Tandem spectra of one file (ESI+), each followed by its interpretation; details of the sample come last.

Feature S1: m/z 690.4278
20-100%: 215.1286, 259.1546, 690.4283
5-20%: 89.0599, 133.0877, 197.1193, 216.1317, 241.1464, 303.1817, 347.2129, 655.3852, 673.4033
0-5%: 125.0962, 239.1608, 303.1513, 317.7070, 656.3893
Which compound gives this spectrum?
Likely formula C31H60O15 ([M+NH4]+, ion C31H64NO15+). Observed at 3.9 min.
Peak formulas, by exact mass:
  m/z 89.0599 C4H9O2+
  m/z 215.1286 C11H19O4+
  m/z 259.1546 C13H23O5+
  m/z 303.1817 C18H25NO3+•
  m/z 655.3852 C31H59O14+ (H2O + NH3 lost)
  m/z 673.4033 C31H61O15+ (NH3 lost)
  m/z 690.4283 C31H64NO15+ precursor
Ranked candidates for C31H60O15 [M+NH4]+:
  O=C(O)CCCCCCCC(=O)OCCOCCOCCOCCOCCOCCOCCOCCOCCOCCOCCO (in silico) (0.19)
  none of these (0.81)

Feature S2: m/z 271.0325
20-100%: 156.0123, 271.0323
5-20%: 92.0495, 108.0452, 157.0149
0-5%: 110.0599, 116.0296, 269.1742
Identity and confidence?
[M+H]+, C9H10N4O2S2, Cc1nnc(NS(=O)(=O)c2ccc(N)cc2)s1, sulfamethizole [level 2] Isomers are not excluded. Observed at 2.5 min.
Peak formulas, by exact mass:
  m/z 92.0495 C6H6N+ from *c1ccc(N)cc1
  m/z 110.0599 C6H8NO+
  m/z 271.0323 C9H11N4O2S2+ precursor

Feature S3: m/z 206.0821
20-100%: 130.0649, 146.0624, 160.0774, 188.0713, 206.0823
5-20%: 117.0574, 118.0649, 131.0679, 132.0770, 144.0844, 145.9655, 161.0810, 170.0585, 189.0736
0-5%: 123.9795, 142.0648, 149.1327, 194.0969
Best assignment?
[M+H]+, C11H11NO3, O=C(O)C(O)Cc1c[nH]c2ccccc12, Indolelactic acid [level 2]. Observed at 2.8 min.
Peak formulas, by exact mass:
  m/z 118.0649 C8H8N+ from *c1c[nH]c2ccccc12
  m/z 130.0649 C9H8N+ indolylmethyl (quinolinium)
  m/z 142.0648 C10H8N+ (CH2O2 + H2O lost)
  m/z 188.0713 C11H10NO2+ (H2O lost)
  m/z 206.0823 C11H12NO3+ precursor

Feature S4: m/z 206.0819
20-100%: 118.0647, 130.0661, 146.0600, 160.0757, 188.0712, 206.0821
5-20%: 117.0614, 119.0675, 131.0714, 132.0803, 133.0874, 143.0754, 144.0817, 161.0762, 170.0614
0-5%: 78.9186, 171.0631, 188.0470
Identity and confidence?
C11H11NO3, seen as [M+H]+. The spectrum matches Indolelactic acid, O=C(O)C(O)Cc1c[nH]c2ccccc12 (MSI level 2). Observed at 2.8 min.
Peak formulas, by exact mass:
  m/z 118.0647 C8H8N+ from *c1c[nH]c2ccccc12
  m/z 132.0803 C9H10N+ from *Cc1c[nH]c2ccccc12
  m/z 146.0600 C9H8NO+ (C2H4O2 lost)
  m/z 160.0757 C10H10NO+ (CH2O2 lost)
  m/z 188.0712 C11H10NO2+ (H2O lost)
  m/z 206.0821 C11H12NO3+ precursor

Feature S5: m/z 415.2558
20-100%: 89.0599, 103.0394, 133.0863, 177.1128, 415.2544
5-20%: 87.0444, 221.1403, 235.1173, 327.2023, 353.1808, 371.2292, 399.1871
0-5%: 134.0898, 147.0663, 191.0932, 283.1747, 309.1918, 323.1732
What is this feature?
Formula C18H38O10, ion [M+H]+. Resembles Nonaethylene glycol (OCCOCCOCCOCCOCCOCCOCCOCCOCCO) but not peak for peak; possibly an isomer. Observed at 2.6 min.
Peak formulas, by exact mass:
  m/z 87.0444 C4H7O2+
  m/z 89.0599 C4H9O2+
  m/z 283.1747 C12H27O7+
  m/z 309.1918 C14H29O7+
  m/z 327.2023 C14H31O8+ (C4H8O2 lost)
  m/z 371.2292 C16H35O9+ (C2H4O lost)
  m/z 415.2544 C18H39O10+ precursor

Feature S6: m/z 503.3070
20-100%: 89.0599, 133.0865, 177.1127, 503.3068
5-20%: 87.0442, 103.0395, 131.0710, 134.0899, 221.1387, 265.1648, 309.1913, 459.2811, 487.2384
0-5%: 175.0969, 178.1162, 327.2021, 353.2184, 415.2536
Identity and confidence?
C22H46O12, [M+H]+: undecaethylene glycol or an isomer (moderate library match). OCCOCCOCCOCCOCCOCCOCCOCCOCCOCCOCCO. Observed at 2.8 min.
Peak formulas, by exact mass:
  m/z 87.0442 C4H7O2+
  m/z 89.0599 C4H9O2+
  m/z 131.0710 C6H11O3+
  m/z 175.0969 C8H15O4+
  m/z 221.1387 C10H21O5+
  m/z 265.1648 C12H25O6+
  m/z 327.2021 C14H31O8+
  m/z 459.2811 C20H43O11+ (C2H4O lost)
  m/z 503.3068 C22H47O12+ precursor

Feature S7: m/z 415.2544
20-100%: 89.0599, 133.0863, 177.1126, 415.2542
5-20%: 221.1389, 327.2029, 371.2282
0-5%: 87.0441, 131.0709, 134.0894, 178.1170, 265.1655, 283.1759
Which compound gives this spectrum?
C18H38O10, seen as [M+H]+. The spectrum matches Nonaethylene glycol, OCCOCCOCCOCCOCCOCCOCCOCCOCCO (MSI level 2). Observed at 2.6 min.
Peak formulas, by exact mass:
  m/z 87.0441 C4H7O2+
  m/z 89.0599 C4H9O2+ from *CCOCCO
  m/z 131.0709 C6H11O3+
  m/z 221.1389 C10H21O5+ from *CCOCCOCCOCCOCCO
  m/z 265.1655 C12H25O6+ from *CCOCCOCCOCCOCCOCCO
  m/z 283.1759 C12H27O7+ from *OCCOCCOCCOCCOCCOCCO
  m/z 371.2282 C16H35O9+ (C2H4O lost)
  m/z 415.2542 C18H39O10+ precursor

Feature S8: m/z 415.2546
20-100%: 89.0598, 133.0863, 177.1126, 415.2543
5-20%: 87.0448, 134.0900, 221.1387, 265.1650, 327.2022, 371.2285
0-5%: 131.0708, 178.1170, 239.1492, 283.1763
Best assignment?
Level 2: Nonaethylene glycol | C18H38O10 | [M+H]+ | C(COCCOCCO)OCCOCCOCCOCCOCCOCCO Isomers are not excluded. Observed at 2.6 min.
Peak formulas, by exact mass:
  m/z 87.0448 C4H7O2+
  m/z 89.0598 C4H9O2+ from *CCOCCO
  m/z 131.0708 C6H11O3+
  m/z 221.1387 C10H21O5+ from *CCOCCOCCOCCOCCO
  m/z 239.1492 C10H23O6+ from *OCCOCCOCCOCCOCCO
  m/z 265.1650 C12H25O6+ from *CCOCCOCCOCCOCCOCCO
  m/z 283.1763 C12H27O7+ from *OCCOCCOCCOCCOCCOCCO
  m/z 327.2022 C14H31O8+ from *OCCOCCOCCOCCOCCOCCOCCO
  m/z 371.2285 C16H35O9+ (C2H4O lost)
  m/z 415.2543 C18H39O10+ precursor

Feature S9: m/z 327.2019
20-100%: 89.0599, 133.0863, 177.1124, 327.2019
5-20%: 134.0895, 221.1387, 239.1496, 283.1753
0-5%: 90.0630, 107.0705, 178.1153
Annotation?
Ion formula C14H31O8+; adduct and structure open. Observed at 2.3 min.
Peak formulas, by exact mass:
  m/z 89.0599 C4H9O2+
  m/z 221.1387 C10H21O5+
  m/z 239.1496 C10H23O6+ (C4H8O2 lost)
  m/z 283.1753 C12H27O7+ (C2H4O lost)
  m/z 327.2019 C14H31O8+ precursor

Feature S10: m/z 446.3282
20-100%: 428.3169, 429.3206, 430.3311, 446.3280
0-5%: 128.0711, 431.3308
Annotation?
Ion formula C27H44NO4+; adduct and structure open. Class: Steroids and steroid derivatives. Observed at 3.9 min.
Peak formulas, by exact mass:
  m/z 128.0711 C6H10NO2+
  m/z 428.3169 C27H42NO3+ (H2O lost)
  m/z 446.3280 C27H44NO4+ precursor

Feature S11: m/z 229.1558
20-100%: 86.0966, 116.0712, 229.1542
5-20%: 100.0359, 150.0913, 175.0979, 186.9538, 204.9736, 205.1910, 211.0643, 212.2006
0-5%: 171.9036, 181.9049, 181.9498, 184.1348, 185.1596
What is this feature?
Likely formula C11H20N2O3 ([M+H]+, ion C11H21N2O3+). Observed at 1.6 min.
Peak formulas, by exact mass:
  m/z 86.0966 C5H12N+
  m/z 116.0712 C5H10NO2+
  m/z 150.0913 C9H12NO+ (C2H9NO2 lost)
  m/z 229.1542 C11H21N2O3+ precursor
Ranked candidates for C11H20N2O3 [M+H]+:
  Leucylproline, CC(C)CC(N)C(=O)N1CCCC1C(=O)O (0.34)
  H-Ile-Pro-OH, CCC(C)C(N)C(=O)N1CCCC1C(=O)O (0.15)
  none of these (0.51)

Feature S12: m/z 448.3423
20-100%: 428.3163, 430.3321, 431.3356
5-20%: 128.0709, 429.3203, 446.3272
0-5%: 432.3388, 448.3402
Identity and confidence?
Ion formula C27H46NO4+; adduct and structure open. Class: Steroids and steroid derivatives. Observed at 3.8 min.
Peak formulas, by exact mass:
  m/z 128.0709 C6H10NO2+
  m/z 430.3321 C27H44NO3+ (H2O lost)
  m/z 448.3402 C27H46NO4+ precursor

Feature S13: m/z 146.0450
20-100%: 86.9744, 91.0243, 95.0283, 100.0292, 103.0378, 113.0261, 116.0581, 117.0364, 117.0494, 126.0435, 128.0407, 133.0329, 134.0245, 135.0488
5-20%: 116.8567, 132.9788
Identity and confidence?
No annotation. Observed at 1.8 min.

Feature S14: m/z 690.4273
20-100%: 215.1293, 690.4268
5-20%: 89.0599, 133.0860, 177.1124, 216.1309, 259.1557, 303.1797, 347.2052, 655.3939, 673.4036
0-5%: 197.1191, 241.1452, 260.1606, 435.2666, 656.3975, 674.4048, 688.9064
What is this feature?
Ion formula C31H64NO15+; adduct and structure open. Observed at 3.9 min.
Peak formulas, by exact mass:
  m/z 89.0599 C4H9O2+
  m/z 215.1293 C14H17NO+•
  m/z 259.1557 C16H21NO2+•
  m/z 303.1797 C15H27O6+
  m/z 347.2052 C17H31O7+
  m/z 690.4268 C31H64NO15+ precursor

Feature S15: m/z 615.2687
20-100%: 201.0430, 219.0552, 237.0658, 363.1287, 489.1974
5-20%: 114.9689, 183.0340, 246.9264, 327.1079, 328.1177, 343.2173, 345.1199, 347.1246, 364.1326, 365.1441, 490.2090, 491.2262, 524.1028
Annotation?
No annotation. Observed at 0.6 min.

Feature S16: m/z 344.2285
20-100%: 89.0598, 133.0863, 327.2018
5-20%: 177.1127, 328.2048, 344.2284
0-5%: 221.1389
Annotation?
[M+NH4]+ of C14H30O8: heptaethylene glycol, OCCOCCOCCOCCOCCOCCOCCO. Observed at 2.3 min.
Peak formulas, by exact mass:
  m/z 89.0598 C4H9O2+ from *CCOCCO
  m/z 327.2018 C14H31O8+ (NH3 lost)
  m/z 344.2284 C14H34NO8+ precursor
Ranked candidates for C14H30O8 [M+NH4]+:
  heptaethylene glycol, OCCOCCOCCOCCOCCOCCOCCO (0.97)
  none of these (0.03)

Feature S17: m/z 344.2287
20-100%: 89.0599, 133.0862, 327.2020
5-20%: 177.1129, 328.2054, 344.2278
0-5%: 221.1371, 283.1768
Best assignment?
[M+NH4]+ of C14H30O8: heptaethylene glycol, OCCOCCOCCOCCOCCOCCOCCO. Observed at 2.3 min.
Peak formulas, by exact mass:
  m/z 89.0599 C4H9O2+ from *CCOCCO
  m/z 327.2020 C14H31O8+ (NH3 lost)
  m/z 344.2278 C14H34NO8+ precursor
Ranked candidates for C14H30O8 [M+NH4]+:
  heptaethylene glycol, OCCOCCOCCOCCOCCOCCOCCO (0.97)
  none of these (0.03)

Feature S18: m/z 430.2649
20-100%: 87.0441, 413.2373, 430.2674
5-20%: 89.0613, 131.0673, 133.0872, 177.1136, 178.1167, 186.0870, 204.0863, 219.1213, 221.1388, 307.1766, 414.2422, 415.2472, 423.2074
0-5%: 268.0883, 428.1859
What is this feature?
Likely formula C18H36O10 ([M+NH4]+, ion C18H40NO10+). Observed at 2.9 min.
Peak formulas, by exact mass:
  m/z 87.0441 C4H7O2+
  m/z 204.0863 C8H14NO5+
  m/z 219.1213 C10H19O5+
  m/z 221.1388 C10H21O5+
  m/z 413.2373 C18H37O10+ (NH3 lost)
  m/z 430.2674 C18H40NO10+ precursor
Ranked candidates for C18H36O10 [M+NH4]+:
  CC(=O)OCCOCCOCCOCCOCCOCCOCCOCCO (in silico) (0.20)
  none of these (0.80)

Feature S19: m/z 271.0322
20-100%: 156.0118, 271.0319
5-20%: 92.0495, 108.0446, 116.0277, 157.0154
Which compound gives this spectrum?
C9H10N4O2S2, seen as [M+H]+. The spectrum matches sulfamethizole, Cc1nnc(NS(=O)(=O)c2ccc(N)cc2)s1 (MSI level 2). A positional isomer or stereoisomer could give the same spectrum. Observed at 2.5 min.
Peak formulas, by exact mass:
  m/z 92.0495 C6H6N+ from *c1ccc(N)cc1
  m/z 108.0446 C6H6NO+
  m/z 116.0277 C3H6N3S+
  m/z 156.0118 C6H6NO2S+ from *S(=O)(=O)c1ccc(N)cc1
  m/z 271.0319 C9H11N4O2S2+ precursor

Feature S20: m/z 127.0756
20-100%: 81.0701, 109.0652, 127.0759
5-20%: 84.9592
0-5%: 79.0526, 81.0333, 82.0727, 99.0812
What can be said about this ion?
Likely formula C7H10O2 ([M+H]+, ion C7H11O2+). Observed at 0.6 min.
Peak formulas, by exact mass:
  m/z 81.0701 C6H9+ (CH2O2 lost)
  m/z 99.0812 C6H11O+ (CO lost)
  m/z 109.0652 C7H9O+ (H2O lost)
  m/z 127.0759 C7H11O2+ precursor
Ranked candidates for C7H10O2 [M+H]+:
  CC1CC(C)C(=O)C1=O (0.30)
  1-Cyclohexene-1-carboxylic acid, O=C(O)C1=CCCCC1 (0.11)
  3,4-Dimethyl-1,2-cyclopentanedione, CC1CC(=O)C(=O)C1C (0.05)
  3-Methyl-1,2-cyclohexanedione, CC1CCCC(=O)C1=O (0.05)
  3,3-dimethylcyclopentane-1,2-dione, CC1(C)CCC(=O)C1=O (0.03)
  none of these (0.46)

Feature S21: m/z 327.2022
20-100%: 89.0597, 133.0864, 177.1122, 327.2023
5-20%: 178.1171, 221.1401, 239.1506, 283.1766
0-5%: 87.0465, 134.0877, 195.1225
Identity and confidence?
[M+H]+ of C14H30O8: heptaethylene glycol, OCCOCCOCCOCCOCCOCCOCCO. Observed at 2.3 min.
Peak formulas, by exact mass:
  m/z 89.0597 C4H9O2+ from *CCOCCO
  m/z 327.2023 C14H31O8+ precursor
Ranked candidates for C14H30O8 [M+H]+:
  heptaethylene glycol, OCCOCCOCCOCCOCCOCCOCCO (0.96)
  none of these (0.04)

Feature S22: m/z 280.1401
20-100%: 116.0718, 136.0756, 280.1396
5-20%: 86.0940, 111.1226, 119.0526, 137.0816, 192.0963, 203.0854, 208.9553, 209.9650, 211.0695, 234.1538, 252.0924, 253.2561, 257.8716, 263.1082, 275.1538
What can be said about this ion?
No annotation. Observed at 1.3 min.

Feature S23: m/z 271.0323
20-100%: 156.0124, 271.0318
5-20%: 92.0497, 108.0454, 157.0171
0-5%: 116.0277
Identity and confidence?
Putatively sulfamethizole (C9H10N4O2S2, [M+H]+): Cc1nnc(NS(=O)(=O)c2ccc(N)cc2)s1 Stereochemistry is not determined. Observed at 2.5 min.
Peak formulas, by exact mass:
  m/z 92.0497 C6H6N+ from *c1ccc(N)cc1
  m/z 116.0277 C3H6N3S+
  m/z 271.0318 C9H11N4O2S2+ precursor

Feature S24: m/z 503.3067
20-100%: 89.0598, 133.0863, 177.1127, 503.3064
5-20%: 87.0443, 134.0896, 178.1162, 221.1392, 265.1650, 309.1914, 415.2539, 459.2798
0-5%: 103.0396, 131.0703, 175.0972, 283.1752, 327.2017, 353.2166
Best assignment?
Putatively undecaethylene glycol (C22H46O12, [M+H]+): OCCOCCOCCOCCOCCOCCOCCOCCOCCOCCOCCO. Observed at 2.8 min.
Peak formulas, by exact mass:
  m/z 87.0443 C4H7O2+
  m/z 89.0598 C4H9O2+ from *CCOCCO
  m/z 131.0703 C6H11O3+
  m/z 175.0972 C8H15O4+
  m/z 221.1392 C10H21O5+ from *CCOCCOCCOCCOCCO
  m/z 265.1650 C12H25O6+ from *CCOCCOCCOCCOCCOCCO
  m/z 283.1752 C12H27O7+ from *OCCOCCOCCOCCOCCOCCO
  m/z 327.2017 C14H31O8+ from *OCCOCCOCCOCCOCCOCCOCCO
  m/z 503.3064 C22H47O12+ precursor

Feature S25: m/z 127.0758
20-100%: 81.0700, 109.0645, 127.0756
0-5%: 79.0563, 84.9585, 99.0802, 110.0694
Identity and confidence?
Likely formula C7H10O2 ([M+H]+, ion C7H11O2+). Observed at 0.6 min.
Peak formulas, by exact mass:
  m/z 81.0700 C6H9+ (CH2O2 lost)
  m/z 99.0802 C6H11O+ (CO lost)
  m/z 109.0645 C7H9O+ (H2O lost)
  m/z 127.0756 C7H11O2+ precursor
Ranked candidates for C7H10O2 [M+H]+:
  CC1CC(C)C(=O)C1=O (0.30)
  1-Cyclohexene-1-carboxylic acid, O=C(O)C1=CCCCC1 (0.11)
  3,4-Dimethyl-1,2-cyclopentanedione, CC1CC(=O)C(=O)C1C (0.05)
  3-Methyl-1,2-cyclohexanedione, CC1CCCC(=O)C1=O (0.05)
  3,3-dimethylcyclopentane-1,2-dione, CC1(C)CCC(=O)C1=O (0.03)
  none of these (0.46)

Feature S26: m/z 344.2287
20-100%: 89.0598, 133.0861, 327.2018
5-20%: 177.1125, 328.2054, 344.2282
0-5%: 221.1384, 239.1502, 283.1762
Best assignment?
[M+NH4]+ of C14H30O8: heptaethylene glycol, OCCOCCOCCOCCOCCOCCOCCO. Observed at 2.3 min.
Peak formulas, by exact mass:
  m/z 89.0598 C4H9O2+ from *CCOCCO
  m/z 327.2018 C14H31O8+ (NH3 lost)
  m/z 344.2282 C14H34NO8+ precursor
Ranked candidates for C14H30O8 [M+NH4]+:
  heptaethylene glycol, OCCOCCOCCOCCOCCOCCOCCO (0.97)
  none of these (0.03)

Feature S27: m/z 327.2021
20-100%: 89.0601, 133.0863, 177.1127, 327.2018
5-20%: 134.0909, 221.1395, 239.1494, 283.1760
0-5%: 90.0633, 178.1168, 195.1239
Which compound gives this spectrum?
Ion formula C14H31O8+; adduct and structure open. Class: Organooxygen compounds. Observed at 2.3 min.
Peak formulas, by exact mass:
  m/z 89.0601 C4H9O2+
  m/z 239.1494 C10H23O6+ (C4H8O2 lost)
  m/z 283.1760 C12H27O7+ (C2H4O lost)
  m/z 327.2018 C14H31O8+ precursor

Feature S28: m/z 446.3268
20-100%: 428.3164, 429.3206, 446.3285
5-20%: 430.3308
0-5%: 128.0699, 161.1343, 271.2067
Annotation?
Ion formula C27H44NO4+; adduct and structure open. Class: Steroids and steroid derivatives. Observed at 3.9 min.
Peak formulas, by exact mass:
  m/z 428.3164 C27H42NO3+ (H2O lost)
  m/z 446.3285 C27H44NO4+ precursor

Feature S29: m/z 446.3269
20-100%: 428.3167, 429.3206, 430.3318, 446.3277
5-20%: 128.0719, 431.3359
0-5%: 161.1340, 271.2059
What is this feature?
Ion formula C27H44NO4+; adduct and structure open. Observed at 3.8 min.
Peak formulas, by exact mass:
  m/z 428.3167 C27H42NO3+ (H2O lost)
  m/z 446.3277 C27H44NO4+ precursor

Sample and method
Sample origin: Homo sapiens
Instrument: maXis impact HD
This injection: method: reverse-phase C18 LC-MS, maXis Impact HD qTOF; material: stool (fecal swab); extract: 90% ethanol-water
Study: American Gut Phase 1 - Metabolomics
